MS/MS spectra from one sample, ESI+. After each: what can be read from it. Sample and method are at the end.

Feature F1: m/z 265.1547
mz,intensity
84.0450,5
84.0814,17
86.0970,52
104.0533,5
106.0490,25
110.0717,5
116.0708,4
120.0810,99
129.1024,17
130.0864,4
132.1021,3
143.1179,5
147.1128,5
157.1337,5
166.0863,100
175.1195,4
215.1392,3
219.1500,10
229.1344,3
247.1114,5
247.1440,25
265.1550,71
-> Ion formula C14H21N2O3+; adduct and structure open. Likely class: Carboxylic acids and derivatives. Confidence 1.00. Retention 3.0 min.
Peak formulas, by exact mass: 84.0450: C4H6NO+; 84.0814: C5H10N+; 86.0970: C5H12N+; 116.0708: C5H10NO2+; 120.0810: C8H10N+; 129.1024: C6H13N2O+; 130.0864: C6H12NO2+; 143.1179: C7H15N2O+; 147.1128: C6H15N2O2+; 157.1337: C8H17N2O+; 166.0863: C9H12NO2+ loss of C5H9NO; 219.1500: C13H19N2O+ loss of CH2O2; 247.1440: C14H19N2O2+ loss of H2O; 265.1550: C14H21N2O3+ (precursor)

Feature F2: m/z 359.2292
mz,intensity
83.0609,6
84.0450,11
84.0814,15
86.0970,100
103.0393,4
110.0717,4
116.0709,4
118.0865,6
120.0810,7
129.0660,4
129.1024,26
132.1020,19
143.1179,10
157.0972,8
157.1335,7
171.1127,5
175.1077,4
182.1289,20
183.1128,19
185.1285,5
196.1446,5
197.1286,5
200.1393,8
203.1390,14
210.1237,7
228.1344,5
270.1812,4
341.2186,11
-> Ion C16H31N4O5+, likely [M+H]+ of C16H30N4O5; structure open. Confidence 0.98. Retention 3.0 min.
Peak formulas, by exact mass: 83.0609: C4H7N2+; 84.0450: C4H6NO+; 84.0814: C5H10N+; 86.0970: C5H12N+; 110.0717: C5H8N3+; 118.0865: C5H12NO2+; 120.0810: C8H10N+; 129.0660: C5H9N2O2+; 129.1024: C6H13N2O+; 132.1020: C6H14NO2+; 143.1179: C7H15N2O+; 157.0972: C7H13N2O2+; 157.1335: C8H17N2O+; 171.1127: C8H15N2O2+; 175.1077: C7H15N2O3+; 182.1289: C9H16N3O+; 183.1128: C9H15N2O2+; 185.1285: C9H17N2O2+; 196.1446: C10H18N3O+; 197.1286: C10H17N2O2+; 200.1393: C9H18N3O2+; 203.1390: C9H19N2O3+; 210.1237: C10H16N3O2+; 228.1344: C10H18N3O3+; 270.1812: C13H24N3O3+ loss of C3H7NO2; 341.2186: C16H29N4O4+ loss of H2O

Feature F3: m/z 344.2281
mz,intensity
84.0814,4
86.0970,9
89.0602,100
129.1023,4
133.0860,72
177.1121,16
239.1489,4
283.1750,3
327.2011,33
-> heptaethylene glycol, OCCOCCOCCOCCOCCOCCOCCO; C14H30O8, [M+NH4]+. No standard was run. Likely class: Organooxygen compounds. Confidence 0.95. Retention 3.0 min.
Structure candidates for C14H30O8 [M+NH4]+, most likely first: heptaethylene glycol, OCCOCCOCCOCCOCCOCCOCCO, p=0.95; other, p=0.05
Peak formulas, by exact mass: 89.0602: C4H9O2+; 133.0860: C6H13O3+; 177.1121: C8H17O4+; 327.2011: C14H31O8+ loss of NH3

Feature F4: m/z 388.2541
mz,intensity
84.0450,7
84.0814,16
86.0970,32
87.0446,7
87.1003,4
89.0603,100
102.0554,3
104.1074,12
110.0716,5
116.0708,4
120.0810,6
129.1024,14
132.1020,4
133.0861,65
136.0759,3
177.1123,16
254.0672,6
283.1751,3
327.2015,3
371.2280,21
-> Ion formula C16H38NO9+; adduct and structure open. Likely class: Organooxygen compounds. Confidence 0.99. Retention 3.0 min.
Peak formulas, by exact mass: 87.0446: C4H7O2+; 89.0603: C4H9O2+; 133.0861: C6H13O3+; 177.1123: C8H17O4+; 371.2280: C16H35O9+ loss of NH3

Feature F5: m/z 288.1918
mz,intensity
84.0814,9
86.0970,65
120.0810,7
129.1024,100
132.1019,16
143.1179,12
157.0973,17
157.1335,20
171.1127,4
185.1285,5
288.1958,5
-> Ion C13H26N3O4+, likely [M+H]+ of C13H25N3O4; structure open. Confidence 0.96. Retention 3.1 min.
Structure candidates for C13H25N3O4 [M+H]+, most likely first: Gly-Val-Leu, CC(C)CC(NC(=O)C(NC(=O)CN)C(C)C)C(=O)O, p=0.10; Gly-Leu-Val, CC(C)CC(NC(=O)CN)C(=O)NC(C(=O)O)C(C)C, p=0.08; Leu-Gly-Val, CC(C)CC(N)C(=O)NCC(=O)NC(C(=O)O)C(C)C, p=0.07; Gly-Ile-Val, CCC(C)C(NC(=O)CN)C(=O)NC(C(=O)O)C(C)C, p=0.06; Gly-Val-Ile, CCC(C)C(NC(=O)C(NC(=O)CN)C(C)C)C(=O)O, p=0.05; other, p=0.64
Peak formulas, by exact mass: 84.0814: C5H10N+; 86.0970: C5H12N+; 120.0810: C8H10N+; 129.1024: C6H13N2O+; 132.1019: C6H14NO2+; 143.1179: C7H15N2O+; 157.0973: C7H13N2O2+; 157.1335: C8H17N2O+; 185.1285: C9H17N2O2+

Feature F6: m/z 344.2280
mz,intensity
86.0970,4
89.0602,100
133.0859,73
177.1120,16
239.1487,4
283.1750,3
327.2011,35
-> heptaethylene glycol, OCCOCCOCCOCCOCCOCCOCCO; C14H30O8, [M+NH4]+. No standard was run. Likely class: Organooxygen compounds. Confidence 0.96. Retention 3.1 min.
Structure candidates for C14H30O8 [M+NH4]+, most likely first: heptaethylene glycol, OCCOCCOCCOCCOCCOCCOCCO, p=0.96; other, p=0.04
Peak formulas, by exact mass: 89.0602: C4H9O2+; 133.0859: C6H13O3+; 177.1120: C8H17O4+; 327.2011: C14H31O8+ loss of NH3

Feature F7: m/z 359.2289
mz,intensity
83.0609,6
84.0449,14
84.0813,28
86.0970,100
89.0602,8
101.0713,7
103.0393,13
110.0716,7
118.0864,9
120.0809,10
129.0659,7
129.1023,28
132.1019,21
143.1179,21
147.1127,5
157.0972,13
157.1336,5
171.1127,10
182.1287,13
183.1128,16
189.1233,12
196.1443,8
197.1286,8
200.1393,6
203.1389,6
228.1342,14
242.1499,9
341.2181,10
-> Ion C16H31N4O5+, likely [M+H]+ of C16H30N4O5; structure open. Confidence 0.92. Retention 3.1 min.
Peak formulas, by exact mass: 83.0609: C4H7N2+; 84.0449: C4H6NO+; 84.0813: C5H10N+; 86.0970: C5H12N+; 89.0602: C4H9O2+; 101.0713: C4H9N2O+; 103.0393: C4H7O3+; 110.0716: C5H8N3+; 118.0864: C5H12NO2+; 120.0809: C8H10N+; 129.0659: C5H9N2O2+; 129.1023: C6H13N2O+; 132.1019: C6H14NO2+; 143.1179: C7H15N2O+; 147.1127: C6H15N2O2+; 157.0972: C7H13N2O2+; 157.1336: C8H17N2O+; 171.1127: C8H15N2O2+; 182.1287: C9H16N3O+; 183.1128: C9H15N2O2+; 189.1233: C8H17N2O3+; 196.1443: C10H18N3O+; 197.1286: C10H17N2O2+; 200.1393: C9H18N3O2+; 203.1389: C9H19N2O3+; 228.1342: C10H18N3O3+; 242.1499: C11H20N3O3+; 341.2181: C16H29N4O4+ loss of H2O

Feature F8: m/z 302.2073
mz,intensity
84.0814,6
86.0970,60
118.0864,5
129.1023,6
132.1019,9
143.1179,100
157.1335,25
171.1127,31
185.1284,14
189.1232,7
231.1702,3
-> Ion C14H28N3O4+, likely [M+H]+ of C14H27N3O4; structure open. Confidence 1.00. Retention 3.2 min.
Structure candidates for C14H27N3O4 [M+H]+, most likely first: Ala-Val-Leu, CC(C)CC(NC(=O)C(NC(=O)C(C)N)C(C)C)C(=O)O, p=0.09; Ala-Val-Ile, CCC(C)C(NC(=O)C(NC(=O)C(C)N)C(C)C)C(=O)O, p=0.06; other, p=0.85
Peak formulas, by exact mass: 84.0814: C5H10N+; 86.0970: C5H12N+; 118.0864: C5H12NO2+; 129.1023: C6H13N2O+; 132.1019: C6H14NO2+; 143.1179: C7H15N2O+; 157.1335: C8H17N2O+; 171.1127: C8H15N2O2+; 185.1284: C9H17N2O2+; 189.1232: C8H17N2O3+

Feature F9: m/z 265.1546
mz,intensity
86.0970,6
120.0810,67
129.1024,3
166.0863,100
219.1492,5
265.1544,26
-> Ion C14H21N2O3+, likely [M+H]+ of C14H20N2O3; structure open. Likely class: Carboxylic acids and derivatives. Confidence 0.99. Retention 3.2 min.
Structure candidates for C14H20N2O3 [M+H]+, most likely first: Valylphenylalanine, CC(C)C(N)C(=O)NC(Cc1ccccc1)C(=O)O, p=0.30; other, p=0.70
Peak formulas, by exact mass: 86.0970: C5H12N+; 120.0810: C8H10N+; 166.0863: C9H12NO2+ loss of C5H9NO; 219.1492: C13H19N2O+ loss of CH2O2; 265.1544: C14H21N2O3+ (precursor)

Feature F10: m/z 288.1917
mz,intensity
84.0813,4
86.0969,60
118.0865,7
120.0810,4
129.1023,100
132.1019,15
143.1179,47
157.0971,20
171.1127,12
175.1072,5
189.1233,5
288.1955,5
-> Ion C13H26N3O4+, likely [M+H]+ of C13H25N3O4; structure open. Confidence 0.99. Retention 3.2 min.
Structure candidates for C13H25N3O4 [M+H]+, most likely first: Gly-Val-Leu, CC(C)CC(NC(=O)C(NC(=O)CN)C(C)C)C(=O)O, p=0.10; Gly-Leu-Val, CC(C)CC(NC(=O)CN)C(=O)NC(C(=O)O)C(C)C, p=0.08; Leu-Gly-Val, CC(C)CC(N)C(=O)NCC(=O)NC(C(=O)O)C(C)C, p=0.07; Gly-Ile-Val, CCC(C)C(NC(=O)CN)C(=O)NC(C(=O)O)C(C)C, p=0.06; Gly-Val-Ile, CCC(C)C(NC(=O)C(NC(=O)CN)C(C)C)C(=O)O, p=0.05; other, p=0.64
Peak formulas, by exact mass: 84.0813: C5H10N+; 86.0969: C5H12N+; 118.0865: C5H12NO2+; 129.1023: C6H13N2O+; 132.1019: C6H14NO2+; 143.1179: C7H15N2O+; 157.0971: C7H13N2O2+; 171.1127: C8H15N2O2+; 175.1072: C7H15N2O3+; 189.1233: C8H17N2O3+ loss of C5H9NO; 288.1955: C13H26N3O4+ (precursor)

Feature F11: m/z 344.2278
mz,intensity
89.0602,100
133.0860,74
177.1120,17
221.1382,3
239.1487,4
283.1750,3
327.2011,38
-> heptaethylene glycol, OCCOCCOCCOCCOCCOCCOCCO; C14H30O8, [M+NH4]+. No standard was run. Likely class: Organooxygen compounds. Confidence 0.96. Retention 3.2 min.
Structure candidates for C14H30O8 [M+NH4]+, most likely first: heptaethylene glycol, OCCOCCOCCOCCOCCOCCOCCO, p=0.96; other, p=0.04
Peak formulas, by exact mass: 89.0602: C4H9O2+; 133.0860: C6H13O3+; 177.1120: C8H17O4+; 327.2011: C14H31O8+ loss of NH3

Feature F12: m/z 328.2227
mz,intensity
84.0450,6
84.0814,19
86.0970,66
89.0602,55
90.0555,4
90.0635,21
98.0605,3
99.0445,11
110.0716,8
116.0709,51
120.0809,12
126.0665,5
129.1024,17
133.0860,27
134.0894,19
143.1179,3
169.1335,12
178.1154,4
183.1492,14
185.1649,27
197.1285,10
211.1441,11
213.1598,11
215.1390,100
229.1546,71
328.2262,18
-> Ion C16H30N3O4+, likely [M+H]+ of C16H29N3O4; structure open. Confidence 0.96. Retention 3.2 min.
Structure candidates for C16H29N3O4 [M+H]+, most likely first: Diprotin B, CC(C)CC(NC(=O)C1CCCN1C(=O)C(N)C(C)C)C(=O)O, p=0.08; CCC(C)C(NC(=O)C1CCCN1C(=O)C(N)C(C)C)C(=O)O, p=0.04; Leu-Pro-Val, CC(C)CC(N)C(=O)N1CCCC1C(=O)NC(C(=O)O)C(C)C, p=0.03; other, p=0.85
Peak formulas, by exact mass: 84.0450: C4H6NO+; 84.0814: C5H10N+; 86.0970: C5H12N+; 90.0555: C3H8NO2+; 99.0445: C5H7O2+; 110.0716: C5H8N3+; 116.0709: C5H10NO2+; 120.0809: C8H10N+; 126.0665: C5H8N3O+; 129.1024: C6H13N2O+; 169.1335: C9H17N2O+; 183.1492: C10H19N2O+; 185.1649: C10H21N2O+; 197.1285: C10H17N2O2+; 211.1441: C11H19N2O2+; 213.1598: C11H21N2O2+; 215.1390: C10H19N2O3+; 229.1546: C11H21N2O3+ loss of C5H9NO; 328.2262: C16H30N3O4+ (precursor)

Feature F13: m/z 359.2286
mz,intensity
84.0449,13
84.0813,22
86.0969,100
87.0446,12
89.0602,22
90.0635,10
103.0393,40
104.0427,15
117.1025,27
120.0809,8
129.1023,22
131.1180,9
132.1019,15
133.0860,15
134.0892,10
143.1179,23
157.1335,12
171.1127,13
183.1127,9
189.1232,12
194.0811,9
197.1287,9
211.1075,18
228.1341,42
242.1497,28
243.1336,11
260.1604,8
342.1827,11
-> Ion C16H31N4O5+, likely [M+H]+ of C16H30N4O5; structure open. Confidence 0.98. Retention 3.3 min.
Peak formulas, by exact mass: 84.0449: C4H6NO+; 84.0813: C5H10N+; 86.0969: C5H12N+; 87.0446: C4H7O2+; 89.0602: C4H9O2+; 103.0393: C4H7O3+; 117.1025: C5H13N2O+; 120.0809: C8H10N+; 129.1023: C6H13N2O+; 131.1180: C6H15N2O+; 132.1019: C6H14NO2+; 133.0860: C6H13O3+; 143.1179: C7H15N2O+; 157.1335: C8H17N2O+; 171.1127: C8H15N2O2+; 183.1127: C9H15N2O2+; 189.1232: C8H17N2O3+; 194.0811: C10H12NO3+; 197.1287: C10H17N2O2+; 211.1075: C10H15N2O3+; 228.1341: C10H18N3O3+; 242.1497: C11H20N3O3+; 243.1336: C11H19N2O4+; 260.1604: C11H22N3O4+ loss of C5H9NO

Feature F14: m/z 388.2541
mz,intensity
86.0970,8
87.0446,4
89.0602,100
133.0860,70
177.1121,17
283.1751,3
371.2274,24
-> Octaethylene glycol, OCCOCCOCCOCCOCCOCCOCCOCCO; C16H34O9, [M+NH4]+. No standard was run. Likely class: Organooxygen compounds. Confidence 0.90. Retention 3.4 min.
Structure candidates for C16H34O9 [M+NH4]+, most likely first: Octaethylene glycol, OCCOCCOCCOCCOCCOCCOCCOCCO, p=0.90; other, p=0.10
Peak formulas, by exact mass: 87.0446: C4H7O2+; 89.0602: C4H9O2+; 133.0860: C6H13O3+; 177.1121: C8H17O4+; 371.2274: C16H35O9+ loss of NH3

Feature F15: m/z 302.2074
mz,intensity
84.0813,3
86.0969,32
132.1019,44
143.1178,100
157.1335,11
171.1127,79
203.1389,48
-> Ion C14H28N3O4+, likely [M+H]+ of C14H27N3O4; structure open. Likely class: Polypeptides. Confidence 1.00. Retention 3.4 min.
Structure candidates for C14H27N3O4 [M+H]+, most likely first: Val-Ala-Ile, CCC(C)C(NC(=O)C(C)NC(=O)C(N)C(C)C)C(=O)O, p=0.12; Val-Ala-Leu, CC(C)CC(NC(=O)C(C)NC(=O)C(N)C(C)C)C(=O)O, p=0.09; other, p=0.79
Peak formulas, by exact mass: 86.0969: C5H12N+; 132.1019: C6H14NO2+; 143.1178: C7H15N2O+; 157.1335: C8H17N2O+; 171.1127: C8H15N2O2+; 203.1389: C9H19N2O3+ loss of C5H9NO

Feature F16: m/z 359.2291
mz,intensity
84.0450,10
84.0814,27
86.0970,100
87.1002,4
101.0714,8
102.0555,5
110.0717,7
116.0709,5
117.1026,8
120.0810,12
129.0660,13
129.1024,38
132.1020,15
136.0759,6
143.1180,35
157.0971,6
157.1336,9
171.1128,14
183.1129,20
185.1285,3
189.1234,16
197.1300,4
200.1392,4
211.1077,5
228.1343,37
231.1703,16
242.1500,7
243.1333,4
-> Ion C16H31N4O5+, likely [M+H]+ of C16H30N4O5; structure open. Confidence 0.96. Retention 3.4 min.
Peak formulas, by exact mass: 84.0450: C4H6NO+; 84.0814: C5H10N+; 86.0970: C5H12N+; 101.0714: C4H9N2O+; 102.0555: C4H8NO2+; 110.0717: C5H8N3+; 116.0709: C5H10NO2+; 117.1026: C5H13N2O+; 120.0810: C8H10N+; 129.0660: C5H9N2O2+; 129.1024: C6H13N2O+; 132.1020: C6H14NO2+; 136.0759: C8H10NO+; 143.1180: C7H15N2O+; 157.0971: C7H13N2O2+; 157.1336: C8H17N2O+; 171.1128: C8H15N2O2+; 183.1129: C9H15N2O2+; 189.1234: C8H17N2O3+; 200.1392: C9H18N3O2+; 211.1077: C10H15N2O3+; 228.1343: C10H18N3O3+; 231.1703: C11H23N2O3+; 242.1500: C11H20N3O3+

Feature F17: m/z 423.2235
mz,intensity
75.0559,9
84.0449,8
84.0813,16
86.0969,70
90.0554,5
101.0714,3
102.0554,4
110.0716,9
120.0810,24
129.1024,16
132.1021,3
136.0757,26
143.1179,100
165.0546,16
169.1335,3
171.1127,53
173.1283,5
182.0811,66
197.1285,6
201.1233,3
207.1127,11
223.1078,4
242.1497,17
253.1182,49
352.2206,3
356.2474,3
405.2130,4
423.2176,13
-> Ion C20H31N4O6+, likely [M+H]+ of C20H30N4O6; structure open. Likely class: Polypeptides. Confidence 1.00. Retention 3.4 min.
Peak formulas, by exact mass: 75.0559: C2H7N2O+; 84.0449: C4H6NO+; 84.0813: C5H10N+; 86.0969: C5H12N+; 90.0554: C3H8NO2+; 102.0554: C4H8NO2+; 110.0716: C5H8N3+; 120.0810: C8H10N+; 129.1024: C6H13N2O+; 136.0757: C8H10NO+; 143.1179: C7H15N2O+; 165.0546: C9H9O3+; 171.1127: C8H15N2O2+; 173.1283: C8H17N2O2+; 182.0811: C9H12NO3+; 197.1285: C10H17N2O2+; 207.1127: C11H15N2O2+; 242.1497: C11H20N3O3+; 253.1182: C12H17N2O4+

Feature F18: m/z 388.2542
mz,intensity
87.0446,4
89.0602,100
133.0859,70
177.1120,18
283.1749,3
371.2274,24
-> Octaethylene glycol, OCCOCCOCCOCCOCCOCCOCCOCCO; C16H34O9, [M+NH4]+. No standard was run. Likely class: Organooxygen compounds. Confidence 0.91. Retention 3.4 min.
Structure candidates for C16H34O9 [M+NH4]+, most likely first: Octaethylene glycol, OCCOCCOCCOCCOCCOCCOCCOCCO, p=0.91; other, p=0.09
Peak formulas, by exact mass: 87.0446: C4H7O2+; 89.0602: C4H9O2+; 133.0859: C6H13O3+; 177.1120: C8H17O4+; 371.2274: C16H35O9+ loss of NH3

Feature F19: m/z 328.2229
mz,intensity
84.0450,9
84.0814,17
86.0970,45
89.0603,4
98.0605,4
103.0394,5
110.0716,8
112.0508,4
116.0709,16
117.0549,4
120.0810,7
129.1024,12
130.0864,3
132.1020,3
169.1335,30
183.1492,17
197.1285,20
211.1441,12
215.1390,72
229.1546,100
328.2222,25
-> Ion C16H30N3O4+, likely [M+H]+ of C16H29N3O4; structure open. Confidence 0.99. Retention 3.5 min.
Peak formulas, by exact mass: 84.0450: C4H6NO+; 84.0814: C5H10N+; 86.0970: C5H12N+; 103.0394: C4H7O3+; 110.0716: C5H8N3+; 112.0508: C4H6N3O+; 116.0709: C5H10NO2+; 117.0549: C5H9O3+; 120.0810: C8H10N+; 129.1024: C6H13N2O+; 169.1335: C9H17N2O+; 183.1492: C10H19N2O+; 197.1285: C10H17N2O2+; 211.1441: C11H19N2O2+; 215.1390: C10H19N2O3+; 229.1546: C11H21N2O3+ loss of C5H9NO; 328.2222: C16H30N3O4+ (precursor)

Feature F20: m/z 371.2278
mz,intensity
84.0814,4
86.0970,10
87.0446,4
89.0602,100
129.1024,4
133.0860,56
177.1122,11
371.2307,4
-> Octaethylene glycol, OCCOCCOCCOCCOCCOCCOCCOCCO; C16H34O9, [M+H]+. No standard was run. Likely class: Organooxygen compounds. Confidence 0.91. Retention 3.5 min.
Structure candidates for C16H34O9 [M+H]+, most likely first: Octaethylene glycol, OCCOCCOCCOCCOCCOCCOCCOCCO, p=0.91; other, p=0.09
Peak formulas, by exact mass: 87.0446: C4H7O2+; 89.0602: C4H9O2+; 133.0860: C6H13O3+; 177.1122: C8H17O4+; 371.2307: C16H35O9+ (precursor)

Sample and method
Source given for the study: Lingulodinium
Instrument: Q Exactive
Sample metadata: setting: coastal pier, red tide bloom; material: seawater dissolved organic matter (PPL extracted); method: positive mode
Dataset: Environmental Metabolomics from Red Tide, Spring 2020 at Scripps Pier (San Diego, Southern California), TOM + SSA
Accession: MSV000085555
